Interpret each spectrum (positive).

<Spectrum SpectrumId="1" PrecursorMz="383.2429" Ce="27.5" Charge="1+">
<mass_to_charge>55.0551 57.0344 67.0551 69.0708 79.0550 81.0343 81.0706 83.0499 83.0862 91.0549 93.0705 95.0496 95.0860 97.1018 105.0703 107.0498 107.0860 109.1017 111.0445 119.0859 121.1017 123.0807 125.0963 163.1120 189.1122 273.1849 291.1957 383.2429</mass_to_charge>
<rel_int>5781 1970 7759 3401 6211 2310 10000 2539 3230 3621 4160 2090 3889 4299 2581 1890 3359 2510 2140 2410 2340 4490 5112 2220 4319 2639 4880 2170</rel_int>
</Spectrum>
Composition C21H35O6+; not identified further.
Peaks:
55.0551 C4H7+
57.0344 C3H5O+
67.0551 C5H7+
69.0708 C5H9+
79.0550 C6H7+
81.0343 C5H5O+
81.0706 C6H9+
83.0499 C5H7O+
83.0862 C6H11+
91.0549 C7H7+
93.0705 C7H9+
95.0496 C6H7O+
95.0860 C7H11+
97.1018 C7H13+
105.0703 C8H9+
107.0498 C7H7O+
107.0860 C8H11+
109.1017 C8H13+
111.0445 C6H7O2+
119.0859 C9H11+
121.1017 C9H13+
123.0807 C8H11O+
125.0963 C8H13O+
163.1120 C11H15O+
189.1122 C9H17O4+
273.1849 C18H25O2+
291.1957 C18H27O3+ loss of C3H8O3
383.2429 C21H35O6+ (precursor)

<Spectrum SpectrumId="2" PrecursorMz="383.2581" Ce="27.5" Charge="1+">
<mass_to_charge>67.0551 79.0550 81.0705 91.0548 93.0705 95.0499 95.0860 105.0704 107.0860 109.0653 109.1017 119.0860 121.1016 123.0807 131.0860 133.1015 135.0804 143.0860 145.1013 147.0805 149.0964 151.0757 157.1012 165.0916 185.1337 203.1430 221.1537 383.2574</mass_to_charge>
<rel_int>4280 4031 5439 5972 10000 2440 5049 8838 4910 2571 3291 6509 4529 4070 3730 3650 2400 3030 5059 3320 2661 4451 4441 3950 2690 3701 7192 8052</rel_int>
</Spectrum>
C25H35O3+; most likely C25H34O3 as [M+H]+. No structure assigned.
Peaks:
67.0551 C5H7+
79.0550 C6H7+
81.0705 C6H9+
91.0548 C7H7+
93.0705 C7H9+
95.0499 C6H7O+
95.0860 C7H11+
105.0704 C8H9+
107.0860 C8H11+
109.0653 C7H9O+
109.1017 C8H13+
119.0860 C9H11+
121.1016 C9H13+
123.0807 C8H11O+
131.0860 C10H11+
133.1015 C10H13+
135.0804 C9H11O+
143.0860 C11H11+
145.1013 C11H13+
147.0805 C10H11O+
149.0964 C10H13O+
151.0757 C9H11O2+
157.1012 C12H13+
165.0916 C10H13O2+
185.1337 C14H17+
203.1430 C14H19O+
221.1537 C14H21O2+
383.2574 C25H35O3+ (precursor)
Chance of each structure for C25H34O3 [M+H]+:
5,6-epoxy-3-hydroxy-5,6-dihydro-12'-apo-beta-caroten-12'-al, CC(C=O)=CC=CC=C(C)C=CC=C(C)C=CC12OC1(C)CC(O)CC2(C)C (25%)
CC(C=O)=CC=CC=C(C)C=CC=C(C)C=C=C1C(C)(C)CC(O)CC1(C)O (4%)
CC(C=CC=C(C)C=CC1=C(C)C(=O)C(O)CC1(C)C)=CC=CC=C(C)CO (in silico) (3%)
other (68%)

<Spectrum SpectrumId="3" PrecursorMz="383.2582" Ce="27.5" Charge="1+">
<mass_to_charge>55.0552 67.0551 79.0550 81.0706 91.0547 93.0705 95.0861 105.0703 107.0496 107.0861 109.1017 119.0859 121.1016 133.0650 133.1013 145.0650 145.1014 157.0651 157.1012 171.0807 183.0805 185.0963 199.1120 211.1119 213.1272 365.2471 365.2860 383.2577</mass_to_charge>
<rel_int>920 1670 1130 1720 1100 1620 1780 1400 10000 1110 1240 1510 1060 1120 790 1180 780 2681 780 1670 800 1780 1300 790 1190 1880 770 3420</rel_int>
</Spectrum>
Composition C25H35O3+; not identified further.
Peaks:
55.0552 C4H7+
67.0551 C5H7+
79.0550 C6H7+
81.0706 C6H9+
91.0547 C7H7+
93.0705 C7H9+
95.0861 C7H11+
105.0703 C8H9+
107.0496 C7H7O+
107.0861 C8H11+
109.1017 C8H13+
119.0859 C9H11+
121.1016 C9H13+
133.0650 C9H9O+
133.1013 C10H13+
145.0650 C10H9O+
145.1014 C11H13+
157.0651 C11H9O+
157.1012 C12H13+
171.0807 C12H11O+
183.0805 C13H11O+
185.0963 C13H13O+
199.1120 C14H15O+
211.1119 C15H15O+
213.1272 C15H17O+
383.2577 C25H35O3+ (precursor)

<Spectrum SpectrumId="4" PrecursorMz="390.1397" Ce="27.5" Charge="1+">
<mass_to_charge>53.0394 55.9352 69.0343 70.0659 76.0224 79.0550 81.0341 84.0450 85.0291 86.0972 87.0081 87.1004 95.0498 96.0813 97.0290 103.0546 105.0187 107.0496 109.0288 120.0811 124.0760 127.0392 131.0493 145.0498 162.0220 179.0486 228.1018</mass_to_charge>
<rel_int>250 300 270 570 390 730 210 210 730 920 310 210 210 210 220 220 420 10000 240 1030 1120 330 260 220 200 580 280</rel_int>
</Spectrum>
Composition C16H24NO10+; not identified further.
Peaks:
79.0550 C6H7+
85.0291 C4H5O2+
105.0187 C3H5O4+
107.0496 C7H7O+

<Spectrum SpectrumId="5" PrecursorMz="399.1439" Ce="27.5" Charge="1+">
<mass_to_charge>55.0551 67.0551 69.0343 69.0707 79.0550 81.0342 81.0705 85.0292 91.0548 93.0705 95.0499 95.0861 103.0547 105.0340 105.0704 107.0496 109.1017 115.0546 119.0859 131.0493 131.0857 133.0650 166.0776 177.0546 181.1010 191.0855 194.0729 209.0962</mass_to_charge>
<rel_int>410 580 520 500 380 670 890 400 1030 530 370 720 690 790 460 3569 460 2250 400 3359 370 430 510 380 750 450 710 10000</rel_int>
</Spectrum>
Composition C22H23O7+; not identified further.
Peaks:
55.0551 C4H7+
67.0551 C5H7+
69.0343 C4H5O+
69.0707 C5H9+
81.0342 C5H5O+
81.0705 C6H9+
85.0292 C4H5O2+
91.0548 C7H7+
93.0705 C7H9+
95.0861 C7H11+
103.0547 C8H7+
105.0340 C7H5O+
105.0704 C8H9+
107.0496 C7H7O+
109.1017 C8H13+
115.0546 C9H7+
119.0859 C9H11+
131.0493 C9H7O+
133.0650 C9H9O+
181.1010 C14H13+
191.0855 C15H11+
209.0962 C15H13O+

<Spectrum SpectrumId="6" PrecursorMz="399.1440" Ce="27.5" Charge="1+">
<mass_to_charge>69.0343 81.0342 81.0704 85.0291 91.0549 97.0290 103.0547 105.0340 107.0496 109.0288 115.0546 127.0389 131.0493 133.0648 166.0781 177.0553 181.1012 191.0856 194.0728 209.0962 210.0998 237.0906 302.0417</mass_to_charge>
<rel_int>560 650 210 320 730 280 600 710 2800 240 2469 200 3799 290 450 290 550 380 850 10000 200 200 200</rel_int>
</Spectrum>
Composition C22H23O7+; not identified further.
Peaks:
69.0343 C4H5O+
81.0342 C5H5O+
91.0549 C7H7+
103.0547 C8H7+
105.0340 C7H5O+
107.0496 C7H7O+
115.0546 C9H7+
131.0493 C9H7O+
181.1012 C14H13+
209.0962 C15H13O+

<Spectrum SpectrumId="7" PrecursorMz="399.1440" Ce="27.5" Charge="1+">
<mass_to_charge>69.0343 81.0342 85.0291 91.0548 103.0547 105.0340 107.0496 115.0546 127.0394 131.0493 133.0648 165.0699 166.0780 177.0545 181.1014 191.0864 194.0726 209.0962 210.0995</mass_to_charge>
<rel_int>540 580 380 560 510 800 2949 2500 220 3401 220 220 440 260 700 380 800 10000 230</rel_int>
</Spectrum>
Composition C22H23O7+; not identified further.
Peaks:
69.0343 C4H5O+
81.0342 C5H5O+
91.0548 C7H7+
103.0547 C8H7+
105.0340 C7H5O+
107.0496 C7H7O+
115.0546 C9H7+
131.0493 C9H7O+
181.1014 C14H13+
209.0962 C15H13O+

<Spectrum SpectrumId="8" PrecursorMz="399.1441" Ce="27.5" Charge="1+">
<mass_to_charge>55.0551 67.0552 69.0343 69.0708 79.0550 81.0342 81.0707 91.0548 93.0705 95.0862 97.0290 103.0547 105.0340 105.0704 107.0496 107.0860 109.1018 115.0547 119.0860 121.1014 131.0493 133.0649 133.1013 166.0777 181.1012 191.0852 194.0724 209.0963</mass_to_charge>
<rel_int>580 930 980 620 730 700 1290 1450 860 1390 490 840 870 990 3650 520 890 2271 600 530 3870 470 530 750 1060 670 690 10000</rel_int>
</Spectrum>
Composition C22H23O7+; not identified further.
Peaks:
55.0551 C4H7+
67.0552 C5H7+
69.0343 C4H5O+
69.0708 C5H9+
79.0550 C6H7+
81.0342 C5H5O+
81.0707 C6H9+
91.0548 C7H7+
93.0705 C7H9+
95.0862 C7H11+
97.0290 C5H5O2+
103.0547 C8H7+
105.0340 C7H5O+
105.0704 C8H9+
107.0496 C7H7O+
107.0860 C8H11+
109.1018 C8H13+
115.0547 C9H7+
119.0860 C9H11+
121.1014 C9H13+
131.0493 C9H7O+
133.0649 C9H9O+
133.1013 C10H13+
181.1012 C14H13+
191.0852 C15H11+
209.0963 C15H13O+

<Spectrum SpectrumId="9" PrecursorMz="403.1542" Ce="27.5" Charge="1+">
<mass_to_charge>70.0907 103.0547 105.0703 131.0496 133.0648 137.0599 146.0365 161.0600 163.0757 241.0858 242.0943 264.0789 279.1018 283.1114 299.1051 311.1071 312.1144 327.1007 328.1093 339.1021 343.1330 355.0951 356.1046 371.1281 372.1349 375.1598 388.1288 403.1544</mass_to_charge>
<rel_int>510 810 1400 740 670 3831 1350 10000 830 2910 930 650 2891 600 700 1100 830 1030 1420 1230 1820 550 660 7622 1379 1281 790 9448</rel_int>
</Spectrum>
Composition C25H23O5+; not identified further.
Peaks:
103.0547 C8H7+
105.0703 C8H9+
131.0496 C9H7O+
133.0648 C9H9O+
137.0599 C8H9O2+
146.0365 C9H6O2+•
161.0600 C10H9O2+
163.0757 C10H11O2+
241.0858 C15H13O3+
279.1018 C18H15O3+
311.1071 C22H15O2+ loss of C3H8O3
339.1021 C23H15O3+ loss of C2H8O2
343.1330 C23H19O3+ loss of C2H4O2
371.1281 C24H19O4+ loss of CH4O
375.1598 C24H23O4+ loss of CO
403.1544 C25H23O5+ (precursor)

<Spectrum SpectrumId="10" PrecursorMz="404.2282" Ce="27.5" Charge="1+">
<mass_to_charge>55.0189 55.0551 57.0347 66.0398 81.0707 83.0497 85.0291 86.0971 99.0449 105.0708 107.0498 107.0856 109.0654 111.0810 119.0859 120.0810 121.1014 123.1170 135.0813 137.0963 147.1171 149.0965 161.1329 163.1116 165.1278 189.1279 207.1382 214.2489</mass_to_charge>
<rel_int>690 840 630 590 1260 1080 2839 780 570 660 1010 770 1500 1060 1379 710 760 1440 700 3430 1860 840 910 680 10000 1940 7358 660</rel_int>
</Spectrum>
C19H34NO8+; most likely C19H30O8 as [M+NH4]+. No structure assigned.
Peaks:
55.0189 C3H3O+
55.0551 C4H7+
57.0347 C3H5O+
81.0707 C6H9+
83.0497 C5H7O+
85.0291 C4H5O2+
99.0449 C5H7O2+
105.0708 C8H9+
107.0498 C7H7O+
107.0856 C8H11+
109.0654 C7H9O+
111.0810 C7H11O+
119.0859 C9H11+
121.1014 C9H13+
123.1170 C9H15+
135.0813 C9H11O+
137.0963 C9H13O+
147.1171 C11H15+
149.0965 C10H13O+
161.1329 C12H17+
163.1116 C11H15O+
165.1278 C11H17O+
189.1279 C13H17O+
207.1382 C13H19O2+
Chance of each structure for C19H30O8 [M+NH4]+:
CC(=O)CCC1=C(C)C(=O)C(OC2OC(CO)C(O)C(O)C2O)CC1(C)C (7%)
CC(=O)C=CC12OC1(C)CC(OC1OC(CO)C(O)C(O)C1O)CC2(C)C (3%)
other (90%)

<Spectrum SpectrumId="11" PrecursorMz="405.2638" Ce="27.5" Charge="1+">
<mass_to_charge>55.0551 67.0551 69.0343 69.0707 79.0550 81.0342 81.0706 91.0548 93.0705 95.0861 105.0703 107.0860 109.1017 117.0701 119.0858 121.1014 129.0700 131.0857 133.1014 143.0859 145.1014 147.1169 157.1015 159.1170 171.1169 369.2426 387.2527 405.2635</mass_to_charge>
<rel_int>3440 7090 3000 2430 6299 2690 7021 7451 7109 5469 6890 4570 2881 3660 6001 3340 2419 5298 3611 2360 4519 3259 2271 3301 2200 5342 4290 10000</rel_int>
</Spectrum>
Composition C24H37O5+; not identified further.
Peaks:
55.0551 C4H7+
67.0551 C5H7+
69.0343 C4H5O+
69.0707 C5H9+
79.0550 C6H7+
81.0342 C5H5O+
81.0706 C6H9+
91.0548 C7H7+
93.0705 C7H9+
95.0861 C7H11+
105.0703 C8H9+
107.0860 C8H11+
109.1017 C8H13+
117.0701 C9H9+
119.0858 C9H11+
121.1014 C9H13+
129.0700 C10H9+
131.0857 C10H11+
133.1014 C10H13+
143.0859 C11H11+
145.1014 C11H13+
147.1169 C11H15+
157.1015 C12H13+
159.1170 C12H15+
171.1169 C13H15+
369.2426 C24H33O3+ loss of 2 H2O
405.2635 C24H37O5+ (precursor)

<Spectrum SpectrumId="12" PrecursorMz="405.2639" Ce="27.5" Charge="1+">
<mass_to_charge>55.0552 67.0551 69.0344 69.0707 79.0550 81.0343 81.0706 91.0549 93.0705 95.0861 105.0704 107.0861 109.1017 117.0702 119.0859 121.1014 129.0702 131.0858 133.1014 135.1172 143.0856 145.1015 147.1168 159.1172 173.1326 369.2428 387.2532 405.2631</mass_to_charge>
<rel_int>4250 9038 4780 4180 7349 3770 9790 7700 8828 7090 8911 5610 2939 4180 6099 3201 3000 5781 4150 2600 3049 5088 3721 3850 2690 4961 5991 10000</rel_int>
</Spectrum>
Composition C24H37O5+; not identified further.
Peaks:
55.0552 C4H7+
67.0551 C5H7+
69.0344 C4H5O+
69.0707 C5H9+
79.0550 C6H7+
81.0343 C5H5O+
81.0706 C6H9+
91.0549 C7H7+
93.0705 C7H9+
95.0861 C7H11+
105.0704 C8H9+
107.0861 C8H11+
109.1017 C8H13+
117.0702 C9H9+
119.0859 C9H11+
121.1014 C9H13+
129.0702 C10H9+
131.0858 C10H11+
133.1014 C10H13+
135.1172 C10H15+
143.0856 C11H11+
145.1015 C11H13+
147.1168 C11H15+
159.1172 C12H15+
173.1326 C13H17+
369.2428 C24H33O3+ loss of 2 H2O
387.2532 C24H35O4+ loss of H2O
405.2631 C24H37O5+ (precursor)

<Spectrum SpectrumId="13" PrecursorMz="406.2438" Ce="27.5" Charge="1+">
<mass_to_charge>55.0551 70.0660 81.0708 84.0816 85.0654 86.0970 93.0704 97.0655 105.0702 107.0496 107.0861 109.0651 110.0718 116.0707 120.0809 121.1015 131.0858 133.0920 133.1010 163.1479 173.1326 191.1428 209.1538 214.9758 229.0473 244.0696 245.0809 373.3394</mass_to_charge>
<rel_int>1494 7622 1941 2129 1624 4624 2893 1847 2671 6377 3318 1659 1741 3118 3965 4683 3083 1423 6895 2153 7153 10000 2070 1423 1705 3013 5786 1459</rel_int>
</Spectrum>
Composition C19H36NO8+; not identified further.
Peaks:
55.0551 C4H7+
81.0708 C6H9+
85.0654 C5H9O+
93.0704 C7H9+
97.0655 C6H9O+
105.0702 C8H9+
107.0496 C7H7O+
107.0861 C8H11+
109.0651 C7H9O+
121.1015 C9H13+
131.0858 C10H11+
133.1010 C10H13+
163.1479 C12H19+
173.1326 C13H17+
191.1428 C13H19O+
209.1538 C13H21O2+

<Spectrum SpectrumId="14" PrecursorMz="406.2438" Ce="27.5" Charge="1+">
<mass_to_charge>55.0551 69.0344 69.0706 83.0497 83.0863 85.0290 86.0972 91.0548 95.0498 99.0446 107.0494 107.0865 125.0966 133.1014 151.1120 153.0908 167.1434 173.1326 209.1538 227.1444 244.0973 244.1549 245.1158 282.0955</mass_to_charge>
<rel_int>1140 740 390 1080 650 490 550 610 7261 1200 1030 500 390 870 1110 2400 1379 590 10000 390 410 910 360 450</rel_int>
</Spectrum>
C19H36NO8+; most likely C19H32O8 as [M+NH4]+. No structure assigned.
Peaks:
55.0551 C4H7+
69.0344 C4H5O+
83.0497 C5H7O+
83.0863 C6H11+
85.0290 C4H5O2+
91.0548 C7H7+
95.0498 C6H7O+
99.0446 C5H7O2+
107.0494 C7H7O+
107.0865 C8H11+
133.1014 C10H13+
151.1120 C10H15O+
153.0908 C9H13O2+
167.1434 C11H19O+
173.1326 C13H17+
209.1538 C13H21O2+
244.1549 C12H22NO4+

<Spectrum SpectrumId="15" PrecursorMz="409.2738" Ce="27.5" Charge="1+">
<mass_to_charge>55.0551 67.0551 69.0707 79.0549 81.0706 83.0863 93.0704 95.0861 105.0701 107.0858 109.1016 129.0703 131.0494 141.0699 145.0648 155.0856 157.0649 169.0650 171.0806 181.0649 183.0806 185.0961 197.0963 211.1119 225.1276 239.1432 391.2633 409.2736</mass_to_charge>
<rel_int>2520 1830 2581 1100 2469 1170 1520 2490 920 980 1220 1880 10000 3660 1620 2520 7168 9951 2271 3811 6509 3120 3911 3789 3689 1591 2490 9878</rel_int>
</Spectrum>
Composition C27H37O3+; not identified further.
Peaks:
55.0551 C4H7+
67.0551 C5H7+
69.0707 C5H9+
79.0549 C6H7+
81.0706 C6H9+
83.0863 C6H11+
93.0704 C7H9+
95.0861 C7H11+
105.0701 C8H9+
107.0858 C8H11+
109.1016 C8H13+
129.0703 C10H9+
131.0494 C9H7O+
141.0699 C11H9+
145.0648 C10H9O+
155.0856 C12H11+
157.0649 C11H9O+
169.0650 C12H9O+
171.0806 C12H11O+
181.0649 C13H9O+
183.0806 C13H11O+
185.0961 C13H13O+
197.0963 C14H13O+
211.1119 C15H15O+
225.1276 C16H17O+
239.1432 C17H19O+
391.2633 C27H35O2+ loss of H2O
409.2736 C27H37O3+ (precursor)

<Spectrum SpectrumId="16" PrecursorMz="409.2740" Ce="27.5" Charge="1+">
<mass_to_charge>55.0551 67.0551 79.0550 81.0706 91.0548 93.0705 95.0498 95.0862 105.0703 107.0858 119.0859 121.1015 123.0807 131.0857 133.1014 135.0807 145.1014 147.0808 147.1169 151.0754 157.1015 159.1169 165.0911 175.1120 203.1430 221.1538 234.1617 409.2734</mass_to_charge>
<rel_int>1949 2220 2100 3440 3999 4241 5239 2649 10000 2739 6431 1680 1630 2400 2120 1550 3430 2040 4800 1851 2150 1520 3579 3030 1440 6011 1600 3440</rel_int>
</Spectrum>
Composition C27H37O3+; not identified further.
Peaks:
55.0551 C4H7+
67.0551 C5H7+
79.0550 C6H7+
81.0706 C6H9+
91.0548 C7H7+
93.0705 C7H9+
95.0498 C6H7O+
95.0862 C7H11+
105.0703 C8H9+
107.0858 C8H11+
119.0859 C9H11+
121.1015 C9H13+
123.0807 C8H11O+
131.0857 C10H11+
133.1014 C10H13+
135.0807 C9H11O+
145.1014 C11H13+
147.0808 C10H11O+
147.1169 C11H15+
151.0754 C9H11O2+
157.1015 C12H13+
159.1169 C12H15+
165.0911 C10H13O2+
175.1120 C12H15O+
203.1430 C14H19O+
221.1538 C14H21O2+
234.1617 C15H22O2+•
409.2734 C27H37O3+ (precursor)

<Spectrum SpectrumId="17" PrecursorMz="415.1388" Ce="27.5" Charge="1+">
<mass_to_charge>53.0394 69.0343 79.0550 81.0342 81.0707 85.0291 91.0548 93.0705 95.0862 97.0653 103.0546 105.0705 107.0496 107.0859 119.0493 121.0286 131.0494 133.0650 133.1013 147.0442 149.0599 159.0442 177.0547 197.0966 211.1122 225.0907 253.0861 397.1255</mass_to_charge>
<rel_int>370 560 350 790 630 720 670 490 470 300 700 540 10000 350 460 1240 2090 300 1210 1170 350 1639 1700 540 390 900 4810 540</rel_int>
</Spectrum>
Composition C22H23O8+; not identified further.
Peaks:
69.0343 C4H5O+
81.0342 C5H5O+
81.0707 C6H9+
85.0291 C4H5O2+
91.0548 C7H7+
93.0705 C7H9+
95.0862 C7H11+
103.0546 C8H7+
105.0705 C8H9+
107.0496 C7H7O+
119.0493 C8H7O+
121.0286 C7H5O2+
131.0494 C9H7O+
133.1013 C10H13+
147.0442 C9H7O2+
159.0442 C10H7O2+
177.0547 C10H9O3+
197.0966 C14H13O+
253.0861 C16H13O3+

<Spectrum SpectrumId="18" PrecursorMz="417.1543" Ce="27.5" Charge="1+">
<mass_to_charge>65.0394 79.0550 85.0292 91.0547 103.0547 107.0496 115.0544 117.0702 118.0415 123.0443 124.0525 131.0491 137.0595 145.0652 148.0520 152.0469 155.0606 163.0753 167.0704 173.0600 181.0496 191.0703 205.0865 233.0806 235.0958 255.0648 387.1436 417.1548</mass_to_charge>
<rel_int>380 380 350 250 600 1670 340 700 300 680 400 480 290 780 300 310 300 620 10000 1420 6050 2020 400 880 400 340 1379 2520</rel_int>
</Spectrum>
Composition C22H25O8+; not identified further.
Peaks:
103.0547 C8H7+
107.0496 C7H7O+
117.0702 C9H9+
123.0443 C7H7O2+
131.0491 C9H7O+
145.0652 C10H9O+
163.0753 C10H11O2+
167.0704 C9H11O3+
173.0600 C11H9O2+
181.0496 C9H9O4+
191.0703 C11H11O3+
205.0865 C12H13O3+
417.1548 C22H25O8+ (precursor)

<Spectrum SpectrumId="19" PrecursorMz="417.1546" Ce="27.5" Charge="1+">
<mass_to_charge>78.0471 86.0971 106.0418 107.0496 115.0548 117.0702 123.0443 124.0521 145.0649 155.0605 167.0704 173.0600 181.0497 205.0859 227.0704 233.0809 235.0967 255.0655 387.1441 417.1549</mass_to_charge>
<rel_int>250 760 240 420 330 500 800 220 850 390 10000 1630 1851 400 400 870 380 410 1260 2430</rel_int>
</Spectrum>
Composition C22H25O8+; not identified further.
Peaks:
107.0496 C7H7O+
117.0702 C9H9+
123.0443 C7H7O2+
145.0649 C10H9O+
167.0704 C9H11O3+
173.0600 C11H9O2+
181.0497 C9H9O4+
205.0859 C12H13O3+
227.0704 C14H11O3+
233.0809 C13H13O4+
255.0655 C15H11O4+
387.1441 C21H23O7+ loss of CH2O
417.1549 C22H25O8+ (precursor)
Chance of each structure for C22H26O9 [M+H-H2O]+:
Ciwujiatone, COc1cc(C(=O)C2COC(c3cc(OC)c(O)c(OC)c3)C2CO)cc(OC)c1O (34%)
other (66%)

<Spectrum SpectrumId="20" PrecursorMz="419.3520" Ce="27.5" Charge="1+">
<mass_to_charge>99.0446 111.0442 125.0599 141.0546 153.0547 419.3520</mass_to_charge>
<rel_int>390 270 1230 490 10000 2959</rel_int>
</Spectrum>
C27H47O3+; most likely C27H46O3 as [M+H]+. No structure assigned.
Peaks:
125.0599 C7H9O2+
141.0546 C7H9O3+
153.0547 C8H9O3+
419.3520 C27H47O3+ (precursor)
Chance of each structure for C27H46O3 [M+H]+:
CCCCCCCCCCCCCCCCCCCCC1=CC(=O)C=C(OC)C1=O (in silico) (8%)
COc1c(O)cc(O)cc1CCC(C)CCCC(C)CCCC(C)CCC=C(C)C (4%)
other (88%)

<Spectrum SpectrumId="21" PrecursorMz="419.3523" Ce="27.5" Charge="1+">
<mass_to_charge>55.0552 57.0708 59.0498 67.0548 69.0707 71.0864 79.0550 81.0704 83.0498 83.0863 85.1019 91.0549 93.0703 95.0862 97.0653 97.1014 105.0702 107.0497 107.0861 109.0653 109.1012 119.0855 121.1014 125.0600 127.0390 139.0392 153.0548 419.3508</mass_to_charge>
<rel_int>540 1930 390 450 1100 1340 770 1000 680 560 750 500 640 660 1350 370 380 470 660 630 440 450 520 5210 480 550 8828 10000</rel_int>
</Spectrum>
Composition C27H47O3+; not identified further.
Peaks:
55.0552 C4H7+
57.0708 C4H9+
59.0498 C3H7O+
67.0548 C5H7+
69.0707 C5H9+
71.0864 C5H11+
79.0550 C6H7+
81.0704 C6H9+
83.0498 C5H7O+
83.0863 C6H11+
85.1019 C6H13+
91.0549 C7H7+
93.0703 C7H9+
95.0862 C7H11+
97.0653 C6H9O+
97.1014 C7H13+
105.0702 C8H9+
107.0497 C7H7O+
107.0861 C8H11+
109.0653 C7H9O+
109.1012 C8H13+
119.0855 C9H11+
121.1014 C9H13+
125.0600 C7H9O2+
127.0390 C6H7O3+
139.0392 C7H7O3+
153.0548 C8H9O3+
419.3508 C27H47O3+ (precursor)

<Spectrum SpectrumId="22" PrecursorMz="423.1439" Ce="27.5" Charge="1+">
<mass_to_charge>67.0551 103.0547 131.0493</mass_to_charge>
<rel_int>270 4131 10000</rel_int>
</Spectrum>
Composition C24H23O7+; not identified further.
Peaks:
103.0547 C8H7+
131.0493 C9H7O+

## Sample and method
Study organism: Bletilla striata
MS platform: Q Exactive
Data set: Reference metabolome of Bletilla striata, several tissues, redundant spectra removed
